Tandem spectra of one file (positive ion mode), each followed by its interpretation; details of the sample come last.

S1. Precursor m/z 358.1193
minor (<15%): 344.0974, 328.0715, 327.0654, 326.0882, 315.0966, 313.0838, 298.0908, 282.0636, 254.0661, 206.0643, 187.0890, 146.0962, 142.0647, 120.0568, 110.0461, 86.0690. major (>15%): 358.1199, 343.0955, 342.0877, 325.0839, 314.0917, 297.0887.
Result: C21H16N3O3+; most likely C21H15N3O3 as [M+H]+. No structure assigned. Confidence 0.91. RT 2.9 min.
Peak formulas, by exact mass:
  358.1199: precursor
  343.0955: C20H13N3O3+•
  342.0877: C20H12N3O3+
  328.0715: C19H10N3O3+
  325.0839: C20H11N3O2+•
  314.0917: C19H12N3O2+
  313.0838: C19H11N3O2+•
  297.0887: C19H11N3O+•
  142.0647: C10H8N+
Chance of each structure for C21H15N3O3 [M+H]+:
  COc1ccccc1-c1ccc(-n2ccc3[nH]c(=O)c(C#N)c(O)c32)cc1, p=14%
  something else, p=86%

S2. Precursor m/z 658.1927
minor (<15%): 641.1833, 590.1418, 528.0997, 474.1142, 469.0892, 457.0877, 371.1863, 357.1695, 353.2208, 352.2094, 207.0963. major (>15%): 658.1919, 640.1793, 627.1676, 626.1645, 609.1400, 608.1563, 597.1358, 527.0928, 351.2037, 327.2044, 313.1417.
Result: Formula only (level 4): C28H33F2N3O11S, [M+H]+. RT 3.9 min.
Peak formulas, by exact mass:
  658.1919: precursor
  640.1793: C28H32F2N3O10S+
  626.1645: C27H30F2N3O10S+
  608.1563: C28H31FNO11S+
  597.1358: C26H27F2N2O10S+
  590.1418: C27H26F2N3O8S+
  207.0963: C8H16FN2OS+

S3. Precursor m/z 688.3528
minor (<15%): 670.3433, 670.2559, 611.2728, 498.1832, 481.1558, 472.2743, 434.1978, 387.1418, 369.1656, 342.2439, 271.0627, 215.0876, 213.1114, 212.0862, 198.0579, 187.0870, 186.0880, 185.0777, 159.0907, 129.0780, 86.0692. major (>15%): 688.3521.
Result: Level 4: C36H43F2N9O3 | [M+H]+. RT 2.4 min.
Peak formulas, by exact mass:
  688.3521: precursor
  670.3433: C36H42F2N9O2+
  481.1558: C22H19F2N8O3+
  387.1418: C23H17F2N4+
  212.0862: C14H11FN+
  198.0579: C7H6F2N5+
  186.0880: C7H12N3O3+
  159.0907: C10H11N2+
  129.0780: C4H9N4O+

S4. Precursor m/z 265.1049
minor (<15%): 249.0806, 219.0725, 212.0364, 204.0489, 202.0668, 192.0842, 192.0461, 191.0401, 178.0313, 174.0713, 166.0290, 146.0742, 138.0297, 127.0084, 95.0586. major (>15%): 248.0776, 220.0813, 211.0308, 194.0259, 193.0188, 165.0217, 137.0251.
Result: No confident match or formula. RT 3.7 min.

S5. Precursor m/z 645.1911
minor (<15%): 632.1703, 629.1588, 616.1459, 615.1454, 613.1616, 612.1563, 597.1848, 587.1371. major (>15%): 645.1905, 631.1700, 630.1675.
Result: C24H28F3N8O10+ fits the precursor and fragments; [M+H]+ of C24H27F3N8O10. Structure not assigned. RT 3.6 min.
Peak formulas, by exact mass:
  645.1905: precursor
  630.1675: C23H25F3N8O10+•
  629.1588: C23H24F3N8O10+
  613.1616: C23H24F3N8O9+

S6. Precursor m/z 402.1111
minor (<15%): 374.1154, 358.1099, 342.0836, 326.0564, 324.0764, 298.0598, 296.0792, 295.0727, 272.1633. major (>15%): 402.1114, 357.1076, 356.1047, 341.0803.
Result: Formula only (level 4): ion C19H17FN3O6+; adduct uncertain. RT 2.8 min.
Peak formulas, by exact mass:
  402.1114: precursor
  374.1154: C18H17FN3O5+
  356.1047: C18H15FN3O4+
  326.0564: C16H9FN3O4+
  324.0764: C17H11FN3O3+

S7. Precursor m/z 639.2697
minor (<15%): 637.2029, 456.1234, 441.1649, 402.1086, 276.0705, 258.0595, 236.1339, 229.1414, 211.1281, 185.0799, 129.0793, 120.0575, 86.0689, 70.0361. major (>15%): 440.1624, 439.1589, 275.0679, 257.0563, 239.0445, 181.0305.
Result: Formula C35H37F3N2O6 ([M+H]+), rings plus double bonds: 17. No structure assigned. RT 3.3 min.
Peak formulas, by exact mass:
  239.0445: C13H7N2O3+

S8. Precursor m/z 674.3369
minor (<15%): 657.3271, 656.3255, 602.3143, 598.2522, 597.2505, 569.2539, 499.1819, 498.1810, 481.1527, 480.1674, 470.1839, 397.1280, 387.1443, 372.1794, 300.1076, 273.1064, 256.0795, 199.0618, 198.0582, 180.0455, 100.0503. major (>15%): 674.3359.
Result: C38H46F2N5O2S+ fits the precursor and fragments; [M+H]+ of C38H45F2N5O2S. Structure not assigned. RT 1.4 min.
Peak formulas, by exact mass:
  674.3359: precursor
  657.3271: C38H45F2N5OS+•
  656.3255: C38H44F2N5OS+
  602.3143: C35H42F2N5S+
  597.2505: C35H35F2N4OS+
  569.2539: C34H35F2N4S+
  498.1810: C30H26F2N3S+
  481.1527: C25H23F2N4O2S+
  480.1674: C25H24F2N5OS+
  387.1443: C20H21F2N4S+
  300.1076: C12H16F2N5S+
  180.0455: C9H7FNO2+
  100.0503: C3H6N3O+

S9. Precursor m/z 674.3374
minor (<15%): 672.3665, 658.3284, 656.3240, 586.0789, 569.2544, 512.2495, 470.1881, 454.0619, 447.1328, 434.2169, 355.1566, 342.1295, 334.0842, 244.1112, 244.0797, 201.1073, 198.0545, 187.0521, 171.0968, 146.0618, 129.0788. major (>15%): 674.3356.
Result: Ion C37H45FN5O6+; neutral C37H44FN5O6, RDBE 18; structure open. RT 2.1 min.
Peak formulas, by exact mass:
  674.3356: precursor
  656.3240: C37H43FN5O5+
  569.2544: C33H34FN4O4+
  470.1881: C28H25FN3O3+
  434.2169: C24H28N5O3+
  334.0842: C15H13FN3O5+
  244.1112: C18H14N+
  244.0797: C8H12N4O5+•
  201.1073: C14H14F+
  198.0545: C12H8NO2+
  187.0521: C7H8FN2O3+
  146.0618: C6H9FNO2+

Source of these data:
Species named by the depositors: Several mushrooms species
Mass spectrometer: impact HD
Sample metadata: setting: wild collected, mushroom festival, rural; extract: methanol; material: mushroom fruiting body tissue
Title: Mount Pisgah Mushrooms 2019 Samples
